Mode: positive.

{"spectrum_id": "S1", "z": "1+", "precursor_mz": 806.5678, "peak_list": [[184.0730, 999, "C5H15NO4P+"], [806.5577, 48], [301.2267, 47], [86.0969, 39]]}
Result: PC 38:6, C46H80NO8P, [M+H]+; phosphatidylcholine by its class-specific fragments. RT = 0.3 min Collision energy 25.

{"spectrum_id": "S2", "z": "1+", "precursor_mz": 758.5671, "peak_list": [[184.0729, 999, "C5H15NO4P+"], [758.5638, 59, "precursor"]]}
Result: Lipid: PC 34:2 (C42H80NO8P, [M+H]+). RT = 0.4 min Collision energy 25.

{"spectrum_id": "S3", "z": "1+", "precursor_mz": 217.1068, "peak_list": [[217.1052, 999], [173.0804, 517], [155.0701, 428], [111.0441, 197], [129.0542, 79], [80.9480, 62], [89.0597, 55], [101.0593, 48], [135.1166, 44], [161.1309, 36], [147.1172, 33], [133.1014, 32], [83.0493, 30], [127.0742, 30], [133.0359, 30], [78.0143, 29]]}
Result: No confident match or formula. RT = 0.4 min Collision energy 25.

{"spectrum_id": "S4", "z": "1+", "precursor_mz": 203.1386, "peak_list": [[203.1387, 999, "precursor"], [144.0653, 124, "C6H10NO3+ (C3H9N lost)"], [98.0602, 82, "C5H8NO+"], [161.0945, 37], [77.0784, 37]]}
Result: The ion is C9H19N2O3+. (p = 0.95). RT = 0.4 min Collision energy 25.

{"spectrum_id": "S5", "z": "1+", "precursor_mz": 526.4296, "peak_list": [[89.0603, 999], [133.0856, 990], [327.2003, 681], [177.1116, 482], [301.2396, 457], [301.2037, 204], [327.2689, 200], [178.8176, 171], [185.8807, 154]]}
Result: Ion C27H60NO8+, likely [M+NH4]+ of C27H56O8; structure open. Class: Organooxygen compounds. (p = 0.95). RT = 0.4 min Collision energy 25.
Ranked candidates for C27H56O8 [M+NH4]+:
  CCCCCCCCCCCCCOCCOCCOCCOCCOCCOCCOCCO 0.19
  CCCCCCCCCCCC(C)OCCOCCOCCOCCOCCOCCOCCO (in silico) 0.10
  none of these 0.71

{"spectrum_id": "S6", "z": "1+", "precursor_mz": 663.4531, "peak_list": [[495.2648, 999, "C30H40O4P+"], [551.3273, 714, "C34H48O4P+"], [607.3903, 370, "C38H56O4P+ (C4H8 lost)"], [439.2029, 218, "C26H32O4P+"], [663.4519, 99, "precursor"]]}
Result: Level 2: Tris(2,4-di-tert-butylphenyl)phosphate | C42H63O4P | [M+H]+ | CC(C)(C)c1ccc(OP(=O)(Oc2ccc(C(C)(C)C)cc2C(C)(C)C)Oc2ccc(C(C)(C)C)cc2C(C)(C)C)c(C(C)(C)C)c1. (Organic acids and derivatives / Organic phosphoric acids and derivatives). RT = 0.4 min Collision energy 25.

{"spectrum_id": "S7", "z": "1+", "precursor_mz": 810.5982, "peak_list": [[184.0728, 999, "C5H15NO4P+"], [197.2209, 48], [168.8955, 38], [481.4434, 37], [78.0574, 32]]}
Result: Level 3: PC 38:4 | C46H84NO8P | [M+H]+. RT = 0.4 min Collision energy 25.

{"spectrum_id": "S8", "z": "1+", "precursor_mz": 383.3297, "peak_list": [[383.3296, 999, "precursor"], [81.0702, 37, "C6H9+"], [95.0855, 22, "C7H11+"], [109.1011, 20, "C8H13+"], [147.8783, 13], [143.1504, 13], [264.2791, 13]]}
Result: The ion is C27H43O+. Class: Steroids and steroid derivatives. (p = 0.92). RT = 0.4 min Collision energy 25.
Ranked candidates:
  3,5-cholestadien-7-one, CC(C)CCCC(C)C1CCC2C3C(=O)C=C4C=CCCC4(C)C3CCC12C as [M+H]+ 0.38
  CC(C)CCCC(C)C1CCC2C3C(C=O)=C4C=CCCC4(C)C3CCC12C as [M+H]+ 0.08
  7-Oxocholesterol, CC(C)CCCC(C)C1CCC2C3C(=O)C=C4CC(O)CCC4(C)C3CCC12C as [M+H-H2O]+ 0.04
  none of these 0.50

{"spectrum_id": "S9", "z": "1+", "precursor_mz": 786.5980, "peak_list": [[184.0731, 999, "C5H15NO4P+"], [786.5948, 63, "precursor"], [229.0662, 46], [301.2128, 37], [489.5737, 32], [745.3293, 31]]}
Result: Level 3: PC 36:2 | C44H84NO8P | [M+H]+. Only the total of carbons and double bonds is known. RT = 0.4 min Collision energy 25.

{"spectrum_id": "S10", "z": "1+", "precursor_mz": 806.5685, "peak_list": [[184.0729, 999, "C5H15NO4P+"], [806.5630, 40, "precursor"], [301.2049, 35], [301.2430, 35], [86.0968, 34]]}
Result: PC 38:6, C46H80NO8P, [M+H]+; phosphatidylcholine by its class-specific fragments. RT = 0.5 min Collision energy 25.

{"spectrum_id": "S11", "z": "1+", "precursor_mz": 203.1387, "peak_list": [[203.1389, 999, "precursor"], [144.0652, 98, "C6H10NO3+ (C3H9N lost)"], [98.0603, 79, "C5H8NO+"], [126.0584, 35], [119.0850, 34], [75.0384, 29]]}
Result: The ion is C9H19N2O3+. (p = 0.99). RT = 0.5 min Collision energy 25.
Ranked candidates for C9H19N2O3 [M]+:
  CC(NC(=O)CC[N+](C)(C)C)C(=O)O (in silico) 0.05
  C[N+](C)(C)CC(=O)NCCCC(=O)O (in silico) 0.04
  C[N+](C)(C)CCCC(=O)NCC(=O)O (in silico) 0.04
  none of these 0.87

{"spectrum_id": "S12", "z": "1+", "precursor_mz": 820.7369, "peak_list": [[547.4715, 999, "C35H63O4+"], [575.5026, 974, "C37H67O4+"], [523.4678, 666], [549.4839, 493], [521.4509, 252], [110.9360, 245], [95.0859, 230, "C7H11+"], [109.1007, 227, "C8H13+"], [676.9760, 223], [320.2499, 219, "C24H32+•"], [371.7576, 214], [220.8172, 209], [81.0702, 199, "C6H9+"]]}
Result: Ion C51H98NO6+, likely [M+NH4]+ of C51H94O6; structure open. Class: Glycerolipids. (p = 0.94). RT = 0.5 min Collision energy 25.

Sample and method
Instrument: Thermo Q Exactive Plus Orbitrap
Sample metadata: method: positive mode, reversed phase C18; run type: pooled QC; material: Liver; chromatography: Reversed phase; ACQUITY UPLC CSH C18 (100 x 2.1mm,1.7um)
Title: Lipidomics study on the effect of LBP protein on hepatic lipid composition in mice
